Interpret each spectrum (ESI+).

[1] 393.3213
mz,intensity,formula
89.0604,206,
107.0845,49,C8H11+
114.0956,57,
133.0862,152,
149.0228,49,
177.1133,52,
221.1395,53,
239.1500,999,C10H23O6+
240.1538,70,
276.1119,81,
Result: Likely formula C21H44O6 ([M+H]+, ion C21H45O6+). Likely class: Organooxygen compounds. Estimated probability 0.91. RT = 6.6 min.
Structure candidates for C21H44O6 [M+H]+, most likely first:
- 2-[2-[2-[2-(2-undecoxyethoxy)ethoxy]ethoxy]ethoxy]ethanol, CCCCCCCCCCCOCCOCCOCCOCCOCCO, p=18%
- CCCCCCCCCC(C)OCCOCCOCCOCCOCCO, p=12%
- not listed, p=70%

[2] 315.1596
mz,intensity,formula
105.0699,100,C8H9+
107.0495,999,C7H7O+
108.0542,87,
121.0646,97,C8H9O+
133.0651,920,C9H9O+
149.0585,133,
177.0915,131,C11H13O2+
191.1070,193,C12H15O2+
279.1381,152,C19H19O2+ (2 H2O lost)
297.1478,237,C19H21O3+ (H2O lost)
Result: Composition C19H23O4+; not identified further. Likely class: Diarylheptanoids. Estimated probability 1.00. RT = 3.6 min

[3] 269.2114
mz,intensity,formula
95.0862,115,C7H11+
111.0820,115,
135.1167,105,C10H15+
139.1082,109,
149.1329,133,C11H17+
215.1790,153,C16H23+ (3 H2O lost)
233.1894,174,C16H25O+ (2 H2O lost)
251.2001,999,C16H27O2+ (H2O lost)
252.2029,342,
269.2113,968,C16H29O3+ precursor
Result: Composition C16H29O3+; not identified further. Estimated probability 1.00. RT = 4.9 min

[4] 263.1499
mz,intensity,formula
97.1017,158,C7H13+
125.0967,384,C8H13O+
171.1015,267,C9H15O3+ (C3H8O3 lost)
173.0595,154,
189.1118,394,C9H17O4+ (C3H6O2 lost)
209.1538,164,
217.0858,158,
227.1281,872,C12H19O4+ (2 H2O lost)
227.1636,212,
245.1396,999,C12H21O5+ (H2O lost)
Result: Likely formula C12H22O6 ([M+H]+, ion C12H23O6+). Likely class: Hydroxy acids and derivatives. Estimated probability 0.95. RT = 3.4 min

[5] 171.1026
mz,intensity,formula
83.0860,243,C6H11+ (C3H4O3 lost)
91.0550,112,C7H7+ (C2H8O3 lost)
93.0712,75,
97.1013,959,C7H13+ (C2H2O3 lost)
107.0866,114,C8H11+ (CH2O2 + H2O lost)
125.0967,999,C8H13O+ (CH2O2 lost)
126.1005,107,
135.0815,89,C9H11O+ (2 H2O lost)
153.0918,246,C9H13O2+ (H2O lost)
171.1020,369,C9H15O3+ precursor
Result: Composition C9H15O3+; not identified further. Estimated probability 1.00. RT = 3.5 min

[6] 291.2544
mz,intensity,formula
85.1012,134,C6H13+
89.0597,568,
107.0715,65,
133.0862,230,
141.1652,42,
151.0973,999,C6H15O4+
152.1018,92,
185.1907,55,C12H25O+
229.2152,36,
291.2537,445,C16H35O4+ precursor
Result: Likely formula C16H34O4 ([M+H]+, ion C16H35O4+). Likely class: Organooxygen compounds. Estimated probability 0.95. RT = 6.2 min.
Structure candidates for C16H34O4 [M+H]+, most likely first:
- 2-[2-(2-decoxyethoxy)ethoxy]ethanol, CCCCCCCCCCOCCOCCOCCO, p=30%
- 2-[2-[2-(8-methylnonoxy)ethoxy]ethoxy]ethanol, CC(C)CCCCCCCOCCOCCOCCO, p=16%
- 2-[2-[2-(7-methylnonoxy)ethoxy]ethoxy]ethanol, CCC(C)CCCCCCOCCOCCOCCO, p=6%
- 2-[2-[2-(3-methylnonoxy)ethoxy]ethoxy]ethanol, CCCCCCC(C)CCOCCOCCOCCO, p=6%
- not listed, p=42%

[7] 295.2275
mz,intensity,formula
97.1012,296,C7H13+
99.0815,354,
125.0958,293,C8H13O+
151.1109,518,C10H15O+
179.1431,239,C12H19O+
189.1128,378,
259.2073,258,C18H27O+ (2 H2O lost)
277.2164,960,C18H29O2+ (H2O lost)
278.2163,302,
295.2279,999,C18H31O3+ precursor
Result: Composition C18H31O3+; not identified further. Estimated probability 0.99. RT = 4.5 min

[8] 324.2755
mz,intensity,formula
89.0599,105,C4H9O2+
107.0719,36,
113.1344,35,
133.0873,115,
177.1126,59,C8H17O4+
195.1227,192,C8H19O5+
201.1873,33,
307.2495,999,C16H35O5+ (NH3 lost)
308.2516,234,
309.2511,37,
Result: Likely formula C16H34O5 ([M+NH4]+, ion C16H38NO5+). Likely class: Organooxygen compounds. Estimated probability 1.00. RT = 5.5 min.
Structure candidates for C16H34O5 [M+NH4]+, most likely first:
- CCCCCCCCOCCOCCOCCOCCO, p=47%
- 2-[2-[2-[2-(6-methylheptoxy)ethoxy]ethoxy]ethoxy]ethanol, CC(C)CCCCCOCCOCCOCCOCCO, p=11%
- 2-[2-[2-[2-(5-methylheptoxy)ethoxy]ethoxy]ethoxy]ethanol, CCC(C)CCCCOCCOCCOCCOCCO, p=9%
- 2-[2-[2-[2-(3-methylheptoxy)ethoxy]ethoxy]ethoxy]ethanol, CCCCC(C)CCOCCOCCOCCOCCO, p=6%
- not listed, p=27%

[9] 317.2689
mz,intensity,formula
97.0995,452,
125.1336,379,
147.1145,357,
164.1191,351,C11H16O+•
245.2255,437,C18H29+ (H8O4 lost)
246.2275,351,
263.2366,825,C18H31O+ (3 H2O lost)
281.2474,820,C18H33O2+ (2 H2O lost)
282.2500,360,
299.2598,999,C18H35O3+ (H2O lost)
Result: Likely formula C18H36O4 ([M+H]+, ion C18H37O4+). Likely class: Fatty Acyls. Estimated probability 1.00. RT = 5.8 min.
Structure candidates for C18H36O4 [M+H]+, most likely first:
- 9,10-Dihydroxystearic acid, CCCCCCCCC(O)C(O)CCCCCCCC(=O)O, p=16%
- 8,10-dihydroxyoctadecanoic acid, CCCCCCCCC(O)CC(O)CCCCCCC(=O)O, p=3%
- 8,9-dihydroxyoctadecanoic acid, CCCCCCCCCC(O)C(O)CCCCCCC(=O)O, p=3%
- 9,12-dihydroxy stearic acid, CCCCCCC(O)CCC(O)CCCCCCCC(=O)O, p=3%
- not listed, p=75%

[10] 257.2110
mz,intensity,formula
95.0862,284,C7H11+
97.1004,261,C7H13+
109.0991,135,
137.0948,303,
193.1958,204,C14H25+ (CH2O2 + H2O lost)
203.1775,151,
211.2072,602,
221.1908,213,C15H25O+ (2 H2O lost)
239.2004,999,C15H27O2+ (H2O lost)
240.2000,158,
Result: Composition C15H29O3+; not identified further. Estimated probability 0.99. RT = 5.2 min

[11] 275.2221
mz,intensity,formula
95.0854,378,C7H11+
133.1036,272,
137.1310,281,
149.0249,289,
193.1962,301,C14H25+ (CH6O4 lost)
203.1797,811,C15H23+ (H8O4 lost)
211.2048,849,C14H27O+ (CH2O2 + H2O lost)
221.1914,999,C15H25O+ (3 H2O lost)
222.1931,353,
239.2022,985,
Result: Likely formula C15H30O4 ([M+H]+, ion C15H31O4+). Estimated probability 0.93. RT = 5.2 min

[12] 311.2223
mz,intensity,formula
107.0847,216,C8H11+
125.0955,291,C8H13O+
127.1107,221,
165.1282,196,C11H17O+
193.1587,208,C13H21O+
211.1698,613,C13H23O2+
275.2009,332,C18H27O2+ (2 H2O lost)
293.2123,999,C18H29O3+ (H2O lost)
294.2145,222,
311.2213,476,C18H31O4+ precursor
Result: Composition C18H31O4+; not identified further. Estimated probability 0.98. RT = 4.1 min

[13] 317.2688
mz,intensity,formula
95.0856,392,C7H11+
97.1004,369,C7H13+
109.1011,308,C8H13+
123.1166,358,C9H15+
179.1439,345,
245.2258,544,C18H29+ (H8O4 lost)
263.2374,658,C18H31O+ (3 H2O lost)
279.2314,397,
281.2462,999,C18H33O2+ (2 H2O lost)
299.2575,966,C18H35O3+ (H2O lost)
Result: Composition C18H37O4+; not identified further. Likely class: Fatty Acyls. Estimated probability 0.99. RT = 5.9 min.
Structure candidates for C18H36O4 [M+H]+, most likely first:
- 9,10-Dihydroxystearic acid, CCCCCCCCC(O)C(O)CCCCCCCC(=O)O, p=17%
- 9,12-dihydroxy stearic acid, CCCCCCC(O)CCC(O)CCCCCCCC(=O)O, p=3%
- 10,11-dihydroxy stearic acid, CCCCCCCC(O)C(O)CCCCCCCCC(=O)O, p=3%
- not listed, p=77%

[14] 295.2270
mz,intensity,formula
95.0852,107,C7H11+
99.0800,138,C6H11O+
121.1019,139,C9H13+
135.1158,139,C10H15+
153.0908,83,
179.1432,497,C12H19O+
277.2171,999,C18H29O2+ (H2O lost)
278.2198,195,
293.2063,79,
295.2264,243,C18H31O3+ precursor
Result: C18H30O3, [M+H]+: FA 18:3;O or an isomer (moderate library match). Only the carbons, unsaturation and extra oxygens of the chain are known. Compound class: fatty acid. RT = 6.4 min

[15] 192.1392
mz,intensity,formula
91.0534,21,C7H7+
109.1026,10,
119.0497,219,C8H7O+ (C4H11N lost)
120.0525,26,
131.0460,9,
133.0629,8,
149.1188,8,
175.1513,20,
180.0757,10,
192.1394,999,C12H18NO+ precursor
Result: Composition C12H18NO+; not identified further. Likely class: Benzene and substituted derivatives. Estimated probability 0.99. RT = 4.5 min

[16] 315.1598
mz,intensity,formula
107.0495,999,C7H7O+
109.0678,90,
133.0651,394,C9H9O+
134.0683,101,
177.0902,92,C11H13O2+
187.1111,110,C13H15O+
191.1091,105,
279.1599,121,
281.1527,149,
297.1516,184,
Result: Composition C19H23O4+; not identified further. Estimated probability 0.99. RT = 3.5 min.
Structure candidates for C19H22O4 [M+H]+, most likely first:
- Platyphyllonol, O=C(CCc1ccc(O)cc1)CC(O)CCc1ccc(O)cc1, p=15%
- 7-(3,4-dihydroxyphenyl)-1-(4-hydroxyphenyl)heptan-3-one, O=C(CCCCc1ccc(O)c(O)c1)CCc1ccc(O)cc1, p=3%
- 1-(3,4-dihydroxyphenyl)-7-(4-hydroxyphenyl)heptan-3-one, O=C(CCCCc1ccc(O)cc1)CCc1ccc(O)c(O)c1, p=3%
- not listed, p=79%

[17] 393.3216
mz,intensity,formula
89.0594,108,
133.0865,341,
151.0965,62,C6H15O4+
177.1123,84,
178.1175,25,
221.1368,38,
239.1498,999,C10H23O6+
240.1536,150,
241.1537,23,
393.3193,37,C21H45O6+ precursor
Result: Likely formula C21H44O6 ([M+H]+, ion C21H45O6+). Likely class: Organooxygen compounds. Estimated probability 0.99. RT = 6.5 min.
Structure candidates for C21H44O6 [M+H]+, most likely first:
- 2-[2-[2-[2-(2-undecoxyethoxy)ethoxy]ethoxy]ethoxy]ethanol, CCCCCCCCCCCOCCOCCOCCOCCOCCO, p=18%
- CCCCCCCCCC(C)OCCOCCOCCOCCOCCO, p=12%
- not listed, p=70%

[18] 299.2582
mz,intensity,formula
95.0852,573,C7H11+
97.1015,474,C7H13+
111.1182,450,
163.1490,454,C12H19+
165.1266,538,
239.2368,518,C16H31O+ (C2H4O2 lost)
245.2253,720,C18H29+ (3 H2O lost)
263.2353,999,C18H31O+ (2 H2O lost)
281.2466,939,C18H33O2+ (H2O lost)
299.2599,518,C18H35O3+ precursor
Result: Composition C18H35O3+; not identified further. Estimated probability 0.99. RT = 7.2 min

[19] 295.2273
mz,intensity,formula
99.0802,75,C6H11O+
147.1166,85,C11H15+
149.1326,91,C11H17+
151.1122,122,C10H15O+
179.1438,160,C12H19O+
249.2196,66,
277.2178,999,C18H29O2+ (H2O lost)
278.2204,144,
279.2291,92,
295.2262,184,C18H31O3+ precursor
Result: Composition C18H31O3+; not identified further. Estimated probability 1.00. RT = 6.4 min

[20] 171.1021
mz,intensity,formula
93.0702,136,C7H9+ (C2H6O3 lost)
97.1003,104,C7H13+ (C2H2O3 lost)
99.0434,147,C5H7O2+ (C4H8O lost)
101.0232,293,C4H5O3+ (C5H10 lost)
107.0861,435,C8H11+ (CH2O2 + H2O lost)
111.0439,261,C6H7O2+ (C3H8O lost)
125.0965,250,C8H13O+ (CH2O2 lost)
130.0080,104,
153.0900,118,C9H13O2+ (H2O lost)
171.1015,999,C9H15O3+ precursor
Result: Composition C9H15O3+; not identified further. Estimated probability 1.00. RT = 4.2 min

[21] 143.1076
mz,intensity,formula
83.0842,176,
84.0895,82,
86.0687,74,
95.0833,61,
97.1014,717,C7H13+ (CH2O2 lost)
98.1026,110,
107.0851,116,C8H11+ (2 H2O lost)
125.0965,999,C8H13O+ (H2O lost)
126.0994,69,
143.1072,946,C8H15O2+ precursor
Result: Likely formula C8H14O2 ([M+H]+, ion C8H15O2+). Likely class: Lactones. Estimated probability 0.97. RT = 3.7 min.
Structure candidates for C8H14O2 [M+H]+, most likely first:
- CCCC1CCCC(=O)O1, p=21%
- gamma-Octanolactone, CCCCC1CCC(=O)O1, p=12%
- not listed, p=67%

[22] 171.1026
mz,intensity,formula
81.0705,112,C6H9+ (C3H6O3 lost)
83.0865,184,C6H11+ (C3H4O3 lost)
97.1012,770,C7H13+ (C2H2O3 lost)
107.0859,322,C8H11+ (CH2O2 + H2O lost)
125.0964,999,C8H13O+ (CH2O2 lost)
126.1010,138,
135.0821,124,
153.0913,155,C9H13O2+ (H2O lost)
155.1086,250,
171.1018,247,C9H15O3+ precursor
Result: Composition C9H15O3+; not identified further. Estimated probability 1.00. RT = 3.5 min

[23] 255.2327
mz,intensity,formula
95.0851,225,C7H11+
107.0873,237,
125.0952,224,C8H13O+
135.1153,360,
163.1473,264,
167.1435,225,C11H19O+ (C5H12O lost)
185.1541,216,C11H21O2+ (C5H10 lost)
219.2131,899,
237.2222,999,C16H29O+ (H2O lost)
255.2307,401,C16H31O2+ precursor
Result: Composition C16H31O2+; not identified further. Estimated probability 1.00. RT = 6.1 min

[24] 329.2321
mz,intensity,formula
99.0817,235,
109.1007,258,C8H13+
139.1116,319,C9H15O+
157.1219,394,C9H17O2+
211.1326,802,C12H19O3+
275.2013,220,C18H27O2+ (3 H2O lost)
293.2115,999,C18H29O3+ (2 H2O lost)
294.2138,234,
295.2265,294,
311.2206,946,C18H31O4+ (H2O lost)
Result: Likely formula C18H32O5 ([M+H]+, ion C18H33O5+). Estimated probability 0.81. RT = 4.8 min

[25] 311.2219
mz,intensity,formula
123.0806,606,C8H11O+
125.0964,669,C8H13O+
155.1057,543,C9H15O2+
167.1440,606,C11H19O+
275.2023,999,C18H27O2+ (2 H2O lost)
291.1955,660,
293.1739,560,
293.2110,971,C18H29O3+ (H2O lost)
309.1647,555,
311.2235,618,C18H31O4+ precursor
Result: Composition C18H31O4+; not identified further. Estimated probability 0.98. RT = 3.7 min

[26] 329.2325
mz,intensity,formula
139.1123,218,C9H15O+
155.1064,217,C9H15O2+
157.1218,679,C9H17O2+
173.1165,315,C9H17O3+
193.1225,295,
195.1385,362,C12H19O2+
211.1338,701,C12H19O3+
293.2115,999,C18H29O3+ (2 H2O lost)
295.2230,245,
311.2225,728,C18H31O4+ (H2O lost)
Result: Likely formula C18H32O5 ([M+H]+, ion C18H33O5+). Estimated probability 0.81. RT = 4.8 min

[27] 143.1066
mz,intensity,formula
81.0697,96,C6H9+ (C2H6O2 lost)
83.0507,46,
85.0610,65,
97.0689,53,
97.1018,147,C7H13+ (CH2O2 lost)
98.1039,43,
115.0758,86,C6H11O2+ (C2H4 lost)
125.0958,99,C8H13O+ (H2O lost)
139.0221,50,
143.1066,999,C8H15O2+ precursor
Result: Likely formula C8H14O2 ([M+H]+, ion C8H15O2+). Estimated probability 0.99. RT = 4.7 min.
Structure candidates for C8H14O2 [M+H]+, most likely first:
- ethyl 2-hexenoate, CCCC=CC(=O)OCC, p=30%
- CCCC1CCCC(=O)O1, p=13%
- Cyclohexylacetic acid, O=C(O)CC1CCCCC1, p=11%
- gamma-Octanolactone, CCCCC1CCC(=O)O1, p=6%
- not listed, p=40%

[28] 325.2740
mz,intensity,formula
95.0846,311,C7H11+
109.1028,137,
119.0910,113,
123.1178,149,C9H15+
163.1459,109,
205.1646,113,
267.2617,110,
307.2641,999,C20H35O2+ (H2O lost)
308.2636,147,
325.2749,199,C20H37O3+ precursor
Result: Composition C20H37O3+; not identified further. Estimated probability 0.99. RT = 7.2 min

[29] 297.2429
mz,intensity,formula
81.0711,88,
95.0853,240,C7H11+
109.1014,188,C8H13+
123.1180,138,
137.1312,81,
169.1232,542,C10H17O2+
251.2368,83,C17H31O+ (CH2O2 lost)
279.2319,999,C18H31O2+ (H2O lost)
280.2364,143,
297.2444,133,C18H33O3+ precursor
Result: Composition C18H33O3+; not identified further. Estimated probability 1.00. RT = 6.7 min

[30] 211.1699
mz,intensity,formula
93.0720,167,
95.0858,259,C7H11+
109.1020,627,C8H13+
110.1018,205,
119.0875,240,
135.1175,999,C10H15+ (C3H8O2 lost)
137.0968,290,C9H13O+ (C4H10O lost)
175.1482,340,C13H19+ (2 H2O lost)
193.1586,680,C13H21O+ (H2O lost)
211.1682,737,C13H23O2+ precursor
Result: Composition C13H23O2+; not identified further. Estimated probability 1.00. RT = 4.0 min

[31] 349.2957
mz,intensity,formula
89.0597,128,
107.0703,31,
133.0861,252,
134.0908,38,
151.0937,36,
177.1110,68,
195.1237,999,C8H19O5+
196.1263,91,
349.2963,38,C19H41O5+ precursor
Result: Likely formula C19H40O5 ([M+H]+, ion C19H41O5+). Likely class: Organooxygen compounds. Estimated probability 0.98. RT = 6.5 min.
Structure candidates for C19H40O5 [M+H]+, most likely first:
- 2-[2-[2-(2-undecoxyethoxy)ethoxy]ethoxy]ethanol, CCCCCCCCCCCOCCOCCOCCOCCO, p=7%
- 2-[2-[2-(2-undecan-2-yloxyethoxy)ethoxy]ethoxy]ethanol, CCCCCCCCCC(C)OCCOCCOCCOCCO, p=6%
- not listed, p=87%

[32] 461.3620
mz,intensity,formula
185.1309,136,
211.1454,141,
397.3459,162,C28H45O+ (CH2O2 + H2O lost)
423.3588,112,
425.3414,999,C29H45O2+ (2 H2O lost)
426.3457,262,
443.3496,262,C29H47O3+ (H2O lost)
444.3567,160,
459.3137,166,
461.3591,268,C29H49O4+ precursor
Result: Composition C29H49O4+; not identified further. Estimated probability 0.98. RT = 7.5 min

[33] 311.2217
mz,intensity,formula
95.0851,61,C7H11+
105.0691,89,C8H9+
247.2053,58,C17H27O+ (CH2O2 + H2O lost)
275.1992,119,C18H27O2+ (2 H2O lost)
277.2205,47,
293.2122,999,C18H29O3+ (H2O lost)
294.2142,164,
295.2278,83,
309.1984,49,
311.2209,58,C18H31O4+ precursor
Result: Composition C18H31O4+; not identified further. Estimated probability 1.00. RT = 6.0 min

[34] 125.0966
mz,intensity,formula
81.0697,81,C6H9+ (C2H4O lost)
83.0489,92,C5H7O+ (C3H6 lost)
91.0522,92,
97.0650,72,C6H9O+ (C2H4 lost)
97.1009,442,C7H13+ (CO lost)
107.0820,83,
122.1032,76,
125.0967,999,C8H13O+ precursor
Result: Composition C8H13O+; not identified further. Estimated probability 1.00. RT = 3.7 min

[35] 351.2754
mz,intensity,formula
89.0603,497,C4H9O2+
117.0916,44,C6H13O2+
133.0867,650,C6H13O3+
151.0965,41,C6H15O4+
157.1590,112,C10H21O+
177.1126,189,C8H17O4+
201.1855,156,C12H25O2+
239.1505,355,C10H23O6+
245.2112,69,C14H29O3+
351.2765,999,C18H39O6+ precursor
Result: Likely formula C18H38O6 ([M+H]+, ion C18H39O6+). Likely class: Organooxygen compounds. Estimated probability 1.00. RT = 5.5 min.
Structure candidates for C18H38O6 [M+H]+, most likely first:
- 3,6,9,12,15-Pentaoxatricosan-1-ol, CCCCCCCCOCCOCCOCCOCCOCCO, p=27%
- not listed, p=73%

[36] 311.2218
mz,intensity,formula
125.0957,238,C8H13O+
193.1226,999,C12H17O2+
194.1248,407,
195.1303,146,
275.1975,150,
291.1975,293,
292.1956,167,
293.2112,696,C18H29O3+ (H2O lost)
309.2097,132,
311.2183,203,C18H31O4+ precursor
Result: Composition C18H31O4+; not identified further. Estimated probability 0.97. RT = 6.1 min

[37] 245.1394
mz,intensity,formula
97.1014,169,C7H13+
125.0971,228,C8H13O+
171.1024,135,C9H15O3+ (C3H6O2 lost)
183.1352,58,
189.1110,112,C9H17O4+ (C3H4O lost)
191.1075,60,C12H15O2+ (3 H2O lost)
205.1298,55,
209.1166,59,C12H17O3+ (2 H2O lost)
227.1289,204,C12H19O4+ (H2O lost)
245.1389,999,C12H21O5+ precursor
Result: Composition C12H21O5+; not identified further. Estimated probability 0.93. RT = 3.4 min

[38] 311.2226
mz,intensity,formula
107.0861,216,C8H11+
127.1115,353,C8H15O+
155.1062,335,C9H15O2+
189.1268,330,
193.1586,519,C13H21O+
211.1699,915,C13H23O2+
212.1732,217,
275.2024,471,C18H27O2+ (2 H2O lost)
293.2121,999,C18H29O3+ (H2O lost)
311.2210,933,C18H31O4+ precursor
Result: Composition C18H31O4+; not identified further. Estimated probability 0.99. RT = 4.1 min

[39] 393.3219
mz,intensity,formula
89.0598,149,
123.1202,21,
133.0860,296,
134.0910,41,
151.0988,20,
177.1120,57,
195.1210,49,
239.1500,999,C10H23O6+
240.1545,117,
393.3183,58,C21H45O6+ precursor
Result: Likely formula C21H44O6 ([M+H]+, ion C21H45O6+). Likely class: Organooxygen compounds. Estimated probability 0.97. RT = 6.5 min.
Structure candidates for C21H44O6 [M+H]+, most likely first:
- 2-[2-[2-[2-(2-undecoxyethoxy)ethoxy]ethoxy]ethoxy]ethanol, CCCCCCCCCCCOCCOCCOCCOCCOCCO, p=18%
- CCCCCCCCCC(C)OCCOCCOCCOCCOCCO, p=12%
- not listed, p=70%

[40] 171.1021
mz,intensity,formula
85.0647,75,C5H9O+ (C4H6O2 lost)
93.0706,64,C7H9+ (C2H6O3 lost)
97.0993,53,
99.0443,158,C5H7O2+ (C4H8O lost)
101.0242,162,C4H5O3+ (C5H10 lost)
107.0854,177,C8H11+ (CH2O2 + H2O lost)
111.0437,209,C6H7O2+ (C3H8O lost)
125.0957,95,C8H13O+ (CH2O2 lost)
131.1072,69,
171.1024,999,C9H15O3+ precursor
Result: Composition C9H15O3+; not identified further. Estimated probability 1.00. RT = 4.4 min

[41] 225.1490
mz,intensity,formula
95.0853,180,C7H11+
137.0959,222,C9H13O+ (C4H8O2 lost)
151.1111,192,C10H15O+ (C3H6O2 lost)
167.1065,221,C10H15O2+ (C3H6O lost)
191.1448,184,
207.1038,164,
207.1383,881,C13H19O2+ (H2O lost)
209.1178,188,C12H17O3+ (CH4 lost)
209.1545,342,
225.1497,999,C13H21O3+ precursor
Result: Composition C13H21O3+; not identified further. Estimated probability 1.00. RT = 3.5 min

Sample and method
Listed for the study as a whole: Homo sapiens, environmental samples
Mass spectrometer: maXis
Preparation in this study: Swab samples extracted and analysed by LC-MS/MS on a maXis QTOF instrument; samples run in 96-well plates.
Material: house floor surface
Dataset: Amazon skin and environmental samples
Keywords: Amazon, skin, environment
